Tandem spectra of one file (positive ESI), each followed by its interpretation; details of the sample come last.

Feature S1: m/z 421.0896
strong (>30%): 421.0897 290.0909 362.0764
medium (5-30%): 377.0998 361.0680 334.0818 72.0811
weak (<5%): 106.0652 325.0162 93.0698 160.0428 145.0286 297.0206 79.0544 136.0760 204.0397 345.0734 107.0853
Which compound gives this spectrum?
C21H18NaO8+; most likely C21H18O8 as [M+Na]+. No structure assigned. Estimated probability 0.99. RT = 578 s.
Annotated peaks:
79.0544 = C6H7+
93.0698 = C7H9+
107.0853 = C8H11+
145.0286 = C9H5O2+
290.0909 = C17H15NaO3+•
334.0818 = C18H15NaO5+•
345.0734 = C19H14NaO5+ loss of C2H4O3
361.0680 = C19H14NaO6+ loss of C2H4O2
362.0764 = C19H15NaO6+•
377.0998 = C20H18NaO6+ loss of CO2
421.0897 = C21H18NaO8+ (precursor)

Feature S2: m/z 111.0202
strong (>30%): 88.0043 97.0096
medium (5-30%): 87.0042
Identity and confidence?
Not annotated. RT = 583 s

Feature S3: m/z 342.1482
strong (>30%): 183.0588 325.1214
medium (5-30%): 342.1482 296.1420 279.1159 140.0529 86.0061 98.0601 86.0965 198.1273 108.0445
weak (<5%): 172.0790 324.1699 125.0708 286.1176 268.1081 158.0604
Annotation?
C15H24N3O4S+; most likely C15H23N3O4S as [M+H]+. No structure assigned. Estimated probability 0.97. RT = 588 s.
Annotated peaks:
86.0061 = C3H4NS+
86.0965 = C5H12N+
98.0601 = C5H8NO+
108.0445 = C6H6NO+
140.0529 = C7H10NS+
183.0588 = C8H11N2OS+
198.1273 = C14H16N+
279.1159 = C14H19N2O2S+ loss of CH5NO2
296.1420 = C14H22N3O2S+ loss of CH2O2
325.1214 = C15H21N2O4S+ loss of NH3
342.1482 = C15H24N3O4S+ (precursor)

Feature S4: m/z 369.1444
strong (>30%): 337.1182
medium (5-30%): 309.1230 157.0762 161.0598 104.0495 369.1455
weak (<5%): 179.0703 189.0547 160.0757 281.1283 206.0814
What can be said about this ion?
C20H21N2O5+; most likely C20H20N2O5 as [M+H]+. No structure assigned. Estimated probability 0.96. RT = 589 s.
Annotated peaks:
104.0495 = C7H6N+
157.0762 = C10H9N2+
161.0598 = C10H9O2+
179.0703 = C10H11O3+
189.0547 = C11H9O3+
309.1230 = C18H17N2O3+ loss of C2H4O2
337.1182 = C19H17N2O4+ loss of CH4O
369.1455 = C20H21N2O5+ (precursor)

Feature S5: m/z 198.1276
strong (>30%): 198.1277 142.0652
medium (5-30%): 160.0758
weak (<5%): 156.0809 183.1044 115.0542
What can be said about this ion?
Ion formula C14H16N+; adduct and structure open. Estimated probability 0.99. RT = 592 s.
Annotated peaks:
142.0652 = C10H8N+ loss of C4H8
156.0809 = C11H10N+ loss of C3H6
198.1277 = C14H16N+ (precursor)

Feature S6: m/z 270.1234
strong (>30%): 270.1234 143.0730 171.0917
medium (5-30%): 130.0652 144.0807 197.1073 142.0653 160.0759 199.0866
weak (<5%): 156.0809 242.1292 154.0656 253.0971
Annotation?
C15H16N3O2+; most likely C15H15N3O2 as [M+H]+. No structure assigned. Estimated probability 0.95. RT = 594 s.
Structure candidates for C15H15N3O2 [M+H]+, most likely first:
CC1NC(=O)C2Cc3c([nH]c4ccccc34)CN2C1=O (43%)
other (57%)
Annotated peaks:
130.0652 = C9H8N+
142.0653 = C10H8N+
143.0730 = C10H9N+•
144.0807 = C10H10N+
156.0809 = C11H10N+
160.0759 = C10H10NO+
171.0917 = C11H11N2+ loss of C4H5NO2
197.1073 = C13H13N2+ loss of C2H3NO2
199.0866 = C12H11N2O+ loss of C3H5NO
242.1292 = C14H16N3O+ loss of CO
270.1234 = C15H16N3O2+ (precursor)

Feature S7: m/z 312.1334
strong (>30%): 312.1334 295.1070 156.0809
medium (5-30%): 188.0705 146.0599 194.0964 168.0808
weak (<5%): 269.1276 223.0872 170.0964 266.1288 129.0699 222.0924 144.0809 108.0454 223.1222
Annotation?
Ion formula C17H18N3O3+; adduct and structure open. Estimated probability 0.99. RT = 596 s.
Annotated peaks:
129.0699 = C10H9+
144.0809 = C10H10N+
146.0599 = C9H8NO+
156.0809 = C11H10N+
168.0808 = C12H10N+
170.0964 = C12H12N+
188.0705 = C11H10NO2+
194.0964 = C14H12N+
223.0872 = C14H11N2O+ loss of C3H7NO2
266.1288 = C16H16N3O+ loss of CH2O2
269.1276 = C16H17N2O2+ loss of HNCO
295.1070 = C17H15N2O3+ loss of NH3
312.1334 = C17H18N3O3+ (precursor)

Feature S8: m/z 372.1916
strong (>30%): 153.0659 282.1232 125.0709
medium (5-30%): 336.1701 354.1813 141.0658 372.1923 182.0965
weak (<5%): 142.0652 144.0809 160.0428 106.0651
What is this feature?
C20H26N3O4+; most likely C20H25N3O4 as [M+H]+. No structure assigned. Estimated probability 0.97. RT = 600 s.
Structure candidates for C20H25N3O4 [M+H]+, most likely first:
COc1nc(C)c(=O)[nH]c1Cc1c[nH]c2c(CC(O)C(C)(C)O)cccc12 (in silico) (14%)
other (86%)
Annotated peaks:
125.0709 = C6H9N2O+
141.0658 = C6H9N2O2+
142.0652 = C10H8N+
144.0809 = C10H10N+
153.0659 = C7H9N2O2+
182.0965 = C13H12N+
282.1232 = C16H16N3O2+ loss of C4H10O2
336.1701 = C20H22N3O2+ loss of 2 H2O
354.1813 = C20H24N3O3+ loss of H2O
372.1923 = C20H26N3O4+ (precursor)

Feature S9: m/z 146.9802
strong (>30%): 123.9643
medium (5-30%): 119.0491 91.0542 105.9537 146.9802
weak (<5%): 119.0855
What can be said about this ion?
No annotation. RT = 602 s

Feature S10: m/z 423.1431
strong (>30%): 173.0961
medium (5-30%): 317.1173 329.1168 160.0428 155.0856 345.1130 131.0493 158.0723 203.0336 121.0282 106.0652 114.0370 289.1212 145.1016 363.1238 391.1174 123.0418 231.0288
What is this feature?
Ion formula C24H23O7+; adduct and structure open. Estimated probability 0.97. RT = 604 s.
Annotated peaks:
121.0282 = C7H5O2+
131.0493 = C9H7O+
145.1016 = C11H13+
155.0856 = C12H11+
158.0723 = C11H10O+•
173.0961 = C12H13O+
203.0336 = C11H7O4+
231.0288 = C12H7O5+
317.1173 = C21H17O3+
329.1168 = C22H17O3+ loss of C2H6O4
345.1130 = C22H17O4+ loss of C2H6O3
363.1238 = C22H19O5+ loss of C2H4O2
391.1174 = C23H19O6+ loss of CH4O

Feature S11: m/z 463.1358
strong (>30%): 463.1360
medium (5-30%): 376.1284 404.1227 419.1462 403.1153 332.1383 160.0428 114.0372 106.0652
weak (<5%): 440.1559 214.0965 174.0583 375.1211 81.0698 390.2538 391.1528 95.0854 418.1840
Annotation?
C24H24NaO8+; most likely C24H24O8 as [M+Na]+. No structure assigned. Estimated probability 0.93. RT = 606 s.
Structure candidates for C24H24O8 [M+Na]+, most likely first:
Butyrolactone III, COC(=O)C1(Cc2ccc(O)c(CC3OC3(C)C)c2)OC(=O)C(O)=C1c1ccc(O)cc1 (7%)
Butyrolactone V, COC(=O)C1(Cc2ccc3c(c2)CC(O)C(C)(C)O3)OC(=O)C(O)=C1c1ccc(O)cc1 (6%)
COC(=O)C1(Cc2ccc3c(c2)OC(C(C)(C)O)C3)OC(=O)C(O)=C1c1ccc(O)cc1 (4%)
other (83%)
Annotated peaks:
81.0698 = C6H9+
95.0854 = C7H11+
332.1383 = C20H21NaO3+•
375.1211 = C21H20NaO5+ loss of C3H4O3
376.1284 = C21H21NaO5+•
403.1153 = C22H20NaO6+ loss of C2H4O2
404.1227 = C22H21NaO6+•
419.1462 = C23H24NaO6+ loss of CO2
463.1360 = C24H24NaO8+ (precursor)

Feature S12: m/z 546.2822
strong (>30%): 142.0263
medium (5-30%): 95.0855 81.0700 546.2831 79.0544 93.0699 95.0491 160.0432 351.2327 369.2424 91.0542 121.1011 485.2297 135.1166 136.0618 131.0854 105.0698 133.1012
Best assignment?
C26H45NO9P+; most likely C26H44NO9P as [M+H]+. No structure assigned. Estimated probability 0.84. RT = 607 s.
Annotated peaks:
79.0544 = C6H7+
81.0700 = C6H9+
91.0542 = C7H7+
93.0699 = C7H9+
95.0491 = C6H7O+
95.0855 = C7H11+
105.0698 = C8H9+
121.1011 = C9H13+
131.0854 = C10H11+
133.1012 = C10H13+
135.1166 = C10H15+
142.0263 = C2H9NO4P+
351.2327 = C24H31O2+
369.2424 = C24H33O3+
485.2297 = C24H38O8P+ loss of C2H7NO
546.2831 = C26H45NO9P+ (precursor)

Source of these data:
Sample origin: Ampelomyces
Acquired on: Q Exactive
Study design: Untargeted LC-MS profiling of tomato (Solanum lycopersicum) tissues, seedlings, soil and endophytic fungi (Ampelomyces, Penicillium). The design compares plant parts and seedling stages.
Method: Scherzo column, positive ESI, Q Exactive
Material: fungal Filtrate
Extract: methanol-water (1:1)
Project: Tomato Endophyte Positive Mode
Accession: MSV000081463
